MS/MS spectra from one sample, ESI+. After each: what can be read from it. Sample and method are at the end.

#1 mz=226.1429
60.0452|10 <C2H6NO+>
71.0498|9 <C4H7O+>
86.0969|8 <C5H12N+>
90.0376|6
91.0542|5 <C7H7+>
108.0474|5
136.0754|5 <C8H10NO+ (C4H10O2 lost)>
138.0909|31 <C8H12NO+ (C4H8O2 lost)>
162.0907|69 <C10H12NO+ (C2H8O2 lost)>
166.0856|4 <C9H12NO2+ (C3H8O lost)>
180.1016|4
184.0856|6
185.1279|11
208.0964|8
208.1324|100 <C12H18NO2+ (H2O lost)>
226.1426|76 <precursor>
What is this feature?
C12H20NO3+; most likely C12H19NO3 as [M+H]+. No structure assigned. Estimated probability 0.90. Retention 11.3 min.

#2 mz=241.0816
138.0177|3
162.0543|100 <C9H8NO2+ (CH5NO3 lost)>
180.0647|20 <C9H10NO3+ (CH3NO2 lost)>
224.0550|10 <C10H10NO5+ (NH3 lost)>
Which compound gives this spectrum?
Ion formula C10H13N2O5+; adduct and structure open. Estimated probability 1.00. Retention 11.3 min.

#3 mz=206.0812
60.0452|45 <C2H6NO+>
75.0267|4
119.0489|17 <C8H7O+ (C3H5NO2 lost)>
136.0753|63 <C8H10NO+ (C3H2O2 lost)>
146.0266|5
146.0593|7 <C9H8NO+ (C2H4O2 lost)>
147.0435|3
162.0903|4
164.0699|100 <C9H10NO2+ (C2H2O lost)>
188.0698|4 <C11H10NO2+ (H2O lost)>
188.1065|5
206.0801|6 <precursor>
What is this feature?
Ion formula C11H12NO3+; adduct and structure open. Estimated probability 1.00. Retention 11.3 min.

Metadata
Organism: Streptomyces coelicolor
Instrument: Diones UltiMate 3000
Preparation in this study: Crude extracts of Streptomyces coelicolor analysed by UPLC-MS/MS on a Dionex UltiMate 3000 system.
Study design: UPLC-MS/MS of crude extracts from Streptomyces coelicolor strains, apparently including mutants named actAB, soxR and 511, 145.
Data set: Streptomyces data August 2019
MassIVE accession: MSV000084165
